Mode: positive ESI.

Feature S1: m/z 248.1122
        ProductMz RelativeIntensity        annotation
          221.081                55
          213.075                78       C10H13O5+
          208.094                59
          177.054                57        C10H9O3+
          167.070                73        C9H11O3+
          155.034               100         C7H7O4+
          139.039                61         C7H7O3+
           99.044                46         C5H7O2+
           95.049                47          C6H7O+
           85.028                43         C4H5O2+
Interpretation: Likely formula C10H14O6 ([M+NH4]+, ion C10H18NO6+). Confidence 0.95. tR 0.6 min.

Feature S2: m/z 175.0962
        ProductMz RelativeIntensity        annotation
          157.086                22        C8H13O3+
          157.015                18
          156.011                29
          139.075               100        C8H11O2+
          115.039                36         C5H7O3+
          113.059                20         C6H9O2+
          111.080                93         C7H11O+
          101.023                17         C4H5O3+
           93.070                12           C7H9+
           87.044                27         C4H7O2+
Interpretation: Likely formula C8H14O4 ([M+H]+, ion C8H15O4+). Confidence 0.97. tR 0.7 min.

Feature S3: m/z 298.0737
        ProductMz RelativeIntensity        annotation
          298.074                30       precursor
          253.072                 8
          252.068               100     C12H14NO3S+
          210.058                 8     C10H12NO2S+
          206.063                47      C11H12NOS+
          173.083                 9
          168.102                10       C9H14NO2+
          164.052                 7        C9H10NS+
          130.065                10          C9H8N+
           86.060                27         C4H8NO+
Interpretation: Likely formula C13H15NO5S ([M+H]+, ion C13H16NO5S+). Confidence 0.88. tR 0.7 min.

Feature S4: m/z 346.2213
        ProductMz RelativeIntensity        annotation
          346.222               100       precursor
          329.209                 9
          246.133                47      C11H20NO5+
          206.103                12       C8H16NO5+
          189.075                 7        C8H13O5+
          123.117                10          C9H15+
          123.044                 8         C7H7O2+
          109.101                 9          C8H13+
          102.091                48        C5H12NO+
           81.070                 6           C6H9+
Interpretation: Likely formula C17H31NO6 ([M+H]+, ion C17H32NO6+). Confidence 0.96. tR 0.8 min.
Possible structures for C17H31NO6 [M+H]+ (probability): CC1(C)CC(O)CC(C)(C)N1CCOC(=O)CCC(=O)OCCO (in silico), p=0.16; COC(=O)CC(OCCN1C(C)(C)CC(O)CC1(C)C)C(=O)OC, p=0.03; none of these, p=0.81

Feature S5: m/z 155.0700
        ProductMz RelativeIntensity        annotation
          155.070                 9       precursor
          137.023                14
          131.974                15
          127.039                 9         C6H7O3+
          113.963                25
          113.059                 8         C6H9O2+
          109.065                 9          C7H9O+
          109.028                12         C6H5O2+
           95.049               100          C6H7O+
           72.937                11
Interpretation: Ion formula C8H11O3+; adduct and structure open. Confidence 0.99. tR 0.8 min.

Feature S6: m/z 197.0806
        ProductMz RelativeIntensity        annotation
          197.080                88       precursor
          181.086                49
          180.102                29
          153.091               100        C9H13O2+
          142.050                46
          139.039                35         C7H7O3+
          137.059                66         C8H9O2+
          125.059                32         C7H9O2+
          125.023                51         C6H5O3+
          123.044                90         C7H7O2+
Interpretation: Ion formula C10H13O4+; adduct and structure open. Confidence 1.00. tR 0.8 min.

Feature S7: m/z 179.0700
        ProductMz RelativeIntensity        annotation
          179.070                25       precursor
          161.059                22        C10H9O2+
          137.023                 8         C7H5O3+
          136.047                 5
          135.044               100         C8H7O2+
          133.065                10          C9H9O+
          107.049                40          C7H7O+
          105.070                10           C8H9+
           95.049                 6          C6H7O+
           79.054                 6           C6H7+
Interpretation: Ion formula C10H11O3+; adduct and structure open. Confidence 1.00. tR 0.8 min.

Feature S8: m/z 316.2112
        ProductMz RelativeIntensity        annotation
          316.211               100       precursor
          252.069                12
          242.048                30
          216.123                92      C10H18NO4+
          196.042                29
          176.091                24       C7H14NO4+
          159.065                20        C7H11O4+
          123.117                 7          C9H15+
          102.091                11        C5H12NO+
           85.065                 6          C5H9O+
Interpretation: Likely formula C16H29NO5 ([M+H]+, ion C16H30NO5+). Confidence 0.91. tR 0.8 min.
Possible structures for C16H29NO5 [M+H]+ (probability): COC(=O)CCC(=O)OCCN1C(C)(C)CC(O)CC1(C)C, p=0.43; C=C(CC(=O)OC)OOCCN1C(C)(C)CC(O)CC1(C)C, p=0.16; none of these, p=0.41

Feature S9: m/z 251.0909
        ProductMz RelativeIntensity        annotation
          251.091               100       precursor
          233.080                46       C13H13O4+
          229.038                 4
          206.063                 9
          205.085                 8       C12H13O3+
          191.070                12       C11H11O3+
          187.028                 5
          177.091                 4       C11H13O2+
          152.071                 4
           99.044                 5         C5H7O2+
Interpretation: Ion formula probably C13H15O5+. Confidence 0.80. tR 0.9 min.

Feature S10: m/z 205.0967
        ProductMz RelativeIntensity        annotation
          189.074                 8
          188.070               100      C11H10NO2+
          188.034                30
          158.081                 8
          146.060                55         C9H8NO+
          144.081                 8        C10H10N+
           99.044                 7
           97.028                 8
           85.028                10
           69.033                 8
Interpretation: Formula C11H12N2O2, ion [M+H]+. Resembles Tryptophan (NC(Cc1c[nH]c2ccccc12)C(=O)O) but not peak for peak; possibly an isomer. The spectrum does not separate it from O=C(O)CNCc1c[nH]c2ccccc12. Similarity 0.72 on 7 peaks. tR 0.9 min.

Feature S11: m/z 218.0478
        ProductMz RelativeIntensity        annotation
          218.048                28       precursor
          200.037                31      C8H10NO3S+
          190.053                42      C7H12NO3S+
          181.086                27
          156.065                51       C7H10NO3+
          137.060                38         C8H9O2+
          132.048               100       C5H10NOS+
          104.053                59        C4H10NS+
          101.060                44         C5H9O2+
           87.026                39          C4H7S+
Interpretation: Ion formula probably C8H12NO4S+. Confidence 0.78. tR 0.9 min.

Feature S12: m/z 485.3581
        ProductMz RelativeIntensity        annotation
          485.357                53       precursor
          385.269                10     C20H37N2O5+
          302.196                10      C15H28NO5+
          202.107                11       C9H16NO4+
          184.169                46       C11H22NO+
          128.107                 8        C7H14NO+
          123.117                 7          C9H15+
          102.091               100        C5H12NO+
           84.081                 6         C5H10N+
           81.070                 3
Interpretation: Likely formula C26H48N2O6 ([M+H]+, ion C26H49N2O6+). Confidence 0.98. tR 1.0 min.
Possible structures for C26H48N2O6 [M+H]+ (probability): CC1(C)CC(OC(=O)CCC(=O)OC2CC(C)(C)N(CCO)C(C)(C)C2)CC(C)(C)N1CCO, p=0.49; CCON1C(C)(C)CC(OC(=O)CCC(=O)OC2CC(C)(C)N(OCC)C(C)(C)C2)CC1(C)C, p=0.05; none of these, p=0.46

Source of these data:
Sample origin: Alternaria
MS platform: Q Exactive
Material: fungal culture extract
Time: 3 weeks
Extract: ethyl acetate
Method: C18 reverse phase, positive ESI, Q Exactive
Title: Chemical and Genetic Fungal Diversity
